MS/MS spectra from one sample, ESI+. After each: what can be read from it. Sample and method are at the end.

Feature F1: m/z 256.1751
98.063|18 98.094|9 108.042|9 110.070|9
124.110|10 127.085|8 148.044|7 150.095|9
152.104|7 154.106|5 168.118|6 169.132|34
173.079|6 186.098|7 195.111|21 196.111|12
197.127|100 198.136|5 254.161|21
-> C11H22N5O2+; most likely C11H21N5O2 as [M+H]+. No structure assigned. Likely class: Carboxylic acids and derivatives. RT = 7.8 min.
Peak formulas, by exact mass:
  110.070 = C5H8N3+
  186.098 = C6H12N5O2+ (loss of C5H10)
  197.127 = C10H17N2O2+ (loss of CH5N3)
  198.136 = C8H16N5O+ (loss of C3H6O)
Structure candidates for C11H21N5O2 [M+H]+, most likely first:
  CC(C)C1NC(=O)C(CCCNC(=N)N)NC1=O (in silico): 0.17
  something else: 0.83

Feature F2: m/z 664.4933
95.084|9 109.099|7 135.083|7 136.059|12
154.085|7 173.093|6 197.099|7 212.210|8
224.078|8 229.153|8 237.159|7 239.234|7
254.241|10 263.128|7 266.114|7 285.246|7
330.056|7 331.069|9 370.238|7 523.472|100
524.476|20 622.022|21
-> phosphatidylethanolamine; PE 30:0; C35H70NO8P; [M+H]+. Only the total of carbons and double bonds is known. RT = 10.2 min.
Peak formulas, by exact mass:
  95.084 = C7H11+
  109.099 = C8H13+
  136.059 = C4H10NO4+
  154.085 = C8H12NO2+
  237.159 = C11H26O3P+
  263.128 = C15H19O4+
  370.238 = C16H37NO6P+
  523.472 = C33H63O4+

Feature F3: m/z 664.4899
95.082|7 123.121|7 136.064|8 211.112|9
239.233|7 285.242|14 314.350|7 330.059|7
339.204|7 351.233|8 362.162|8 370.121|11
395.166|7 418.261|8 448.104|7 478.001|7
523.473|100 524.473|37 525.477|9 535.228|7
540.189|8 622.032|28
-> Lipid: PE 30:0 (C35H70NO8P, [M+H]+). Only the total of carbons and double bonds is known. RT = 10.3 min.
Peak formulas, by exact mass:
  211.112 = C15H15O+
  285.242 = C17H33O3+
  418.261 = C17H41NO8P+
  523.473 = C33H63O4+

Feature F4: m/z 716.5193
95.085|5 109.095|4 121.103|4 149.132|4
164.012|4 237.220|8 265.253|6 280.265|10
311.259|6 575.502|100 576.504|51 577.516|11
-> Level 3: PE 34:2 | C39H74NO8P | [M+H]+. RT = 10.5 min.
Peak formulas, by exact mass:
  95.085 = C7H11+
  237.220 = C16H29O+
  265.253 = C18H33O+
  280.265 = C18H34NO+
  311.259 = C19H35O3+
  575.502 = C37H67O4+

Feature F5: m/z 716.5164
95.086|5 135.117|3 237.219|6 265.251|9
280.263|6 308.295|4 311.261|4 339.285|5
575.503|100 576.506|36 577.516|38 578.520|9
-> C39H75NO8P+; most likely C39H74NO8P as [M+H]+. No structure assigned. Likely class: Glycerophospholipids. RT = 11.4 min.
Peak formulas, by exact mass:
  95.086 = C7H11+
  237.219 = C16H29O+
  265.251 = C18H33O+
  280.263 = C18H34NO+
  339.285 = C21H39O3+
  575.503 = C37H67O4+

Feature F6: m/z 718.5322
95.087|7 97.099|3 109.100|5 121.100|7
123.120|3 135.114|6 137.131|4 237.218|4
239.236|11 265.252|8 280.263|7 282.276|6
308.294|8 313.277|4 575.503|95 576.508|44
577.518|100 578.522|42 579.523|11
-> C39H77NO8P+; most likely C39H76NO8P as [M+H]+. No structure assigned. Likely class: Glycerophospholipids. RT = 11.9 min.
Peak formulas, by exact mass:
  95.087 = C7H11+
  109.100 = C8H13+
  121.100 = C9H13+
  137.131 = C10H17+
  239.236 = C16H31O+
  265.252 = C18H33O+
  280.263 = C18H34NO+
  308.294 = C20H38NO+
  575.503 = C37H67O4+
  577.518 = C37H69O4+

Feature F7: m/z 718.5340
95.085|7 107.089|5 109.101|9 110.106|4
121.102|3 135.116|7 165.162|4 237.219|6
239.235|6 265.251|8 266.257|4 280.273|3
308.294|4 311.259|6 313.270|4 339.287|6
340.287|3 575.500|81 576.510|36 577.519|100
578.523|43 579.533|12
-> C39H77NO8P+; most likely C39H76NO8P as [M+H]+. No structure assigned. Likely class: Glycerophospholipids. RT = 12.0 min.
Peak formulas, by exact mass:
  95.085 = C7H11+
  109.101 = C8H13+
  135.116 = C10H15+
  165.162 = C12H21+
  237.219 = C16H29O+
  239.235 = C16H31O+
  265.251 = C18H33O+
  308.294 = C20H38NO+
  311.259 = C19H35O3+
  339.287 = C21H39O3+
  576.510 = C33H71NO4P+
  577.519 = C37H69O4+

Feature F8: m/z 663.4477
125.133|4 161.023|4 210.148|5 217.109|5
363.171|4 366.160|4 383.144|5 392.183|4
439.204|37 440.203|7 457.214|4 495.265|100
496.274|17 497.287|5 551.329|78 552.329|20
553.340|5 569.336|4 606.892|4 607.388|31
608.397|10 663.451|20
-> C42H63O4P, [M+H]+: Tris(2,4-di-tert-butylphenyl)phosphate or an isomer (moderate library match). C(C)(C)(C)c1cc(C(C)(C)C)ccc1OP(=O)(Oc1ccc(C(C)(C)C)cc1C(C)(C)C)Oc1ccc(C(C)(C)C)cc1C(C)(C)C. Compound class: Organic phosphoric acids and derivatives. RT = 13.4 min.
Peak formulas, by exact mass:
  383.144 = C22H24O4P+
  439.204 = C26H32O4P+
  495.265 = C30H40O4P+
  551.329 = C34H48O4P+
  553.340 = C34H50O4P+
  607.388 = C38H56O4P+ (loss of C4H8)
  663.451 = C42H64O4P+ precursor

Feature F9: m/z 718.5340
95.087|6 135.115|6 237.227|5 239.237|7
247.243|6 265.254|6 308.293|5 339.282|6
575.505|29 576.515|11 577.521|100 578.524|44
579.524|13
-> C39H77NO8P+; most likely C39H76NO8P as [M+H]+. No structure assigned. Likely class: Glycerophospholipids. RT = 18.8 min.
Peak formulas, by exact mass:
  135.115 = C10H15+
  239.237 = C16H31O+
  247.243 = C18H31+
  265.254 = C18H33O+
  308.293 = C20H38NO+
  575.505 = C37H67O4+
  577.521 = C37H69O4+

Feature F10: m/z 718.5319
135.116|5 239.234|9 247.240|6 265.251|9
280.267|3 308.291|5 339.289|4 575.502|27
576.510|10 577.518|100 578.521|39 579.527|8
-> C39H77NO8P+; most likely C39H76NO8P as [M+H]+. No structure assigned. Likely class: Glycerophospholipids. RT = 19.0 min.
Peak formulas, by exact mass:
  135.116 = C10H15+
  239.234 = C16H31O+
  247.240 = C18H31+
  265.251 = C18H33O+
  308.291 = C20H38NO+
  339.289 = C21H39O3+
  575.502 = C37H67O4+
  576.510 = C33H71NO4P+
  577.518 = C37H69O4+

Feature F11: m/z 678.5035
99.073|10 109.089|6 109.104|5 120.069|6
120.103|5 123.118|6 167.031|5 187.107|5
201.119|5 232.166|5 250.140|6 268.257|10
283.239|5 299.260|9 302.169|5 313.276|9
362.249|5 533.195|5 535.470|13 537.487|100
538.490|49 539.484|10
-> Lipid: PE 31:0 (C36H72NO8P, [M+H]+). Only the total of carbons and double bonds is known. RT = 19.0 min.
Peak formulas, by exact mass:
  120.103 = C5H14NO2+
  123.118 = C9H15+
  283.239 = C21H31+
  299.260 = C18H35O3+
  535.470 = C34H63O4+
  537.487 = C34H65O4+

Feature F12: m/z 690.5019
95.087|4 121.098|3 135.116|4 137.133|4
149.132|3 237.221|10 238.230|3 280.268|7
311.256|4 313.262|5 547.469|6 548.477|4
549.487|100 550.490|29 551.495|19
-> The ion is C37H73NO8P+. Likely class: Glycerophospholipids. RT = 19.9 min.
Peak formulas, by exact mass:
  137.133 = C10H17+
  237.221 = C16H29O+
  311.256 = C19H35O3+
  549.487 = C35H65O4+

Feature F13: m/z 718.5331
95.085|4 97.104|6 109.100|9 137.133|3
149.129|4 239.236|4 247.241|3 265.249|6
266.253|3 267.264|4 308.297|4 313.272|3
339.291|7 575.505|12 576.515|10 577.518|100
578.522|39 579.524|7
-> C39H77NO8P+; most likely C39H76NO8P as [M+H]+. No structure assigned. Likely class: Glycerophospholipids. RT = 20.5 min.
Peak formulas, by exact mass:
  95.085 = C7H11+
  109.100 = C8H13+
  239.236 = C16H31O+
  308.297 = C20H38NO+
  339.291 = C21H39O3+
  575.505 = C37H67O4+
  577.518 = C37H69O4+

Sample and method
Species named by the depositors: Colostethus panamansis
Acquired on: maXis
Medium: R2A broth
Extract: ethyl acetate
Setting: ventral skin
Project: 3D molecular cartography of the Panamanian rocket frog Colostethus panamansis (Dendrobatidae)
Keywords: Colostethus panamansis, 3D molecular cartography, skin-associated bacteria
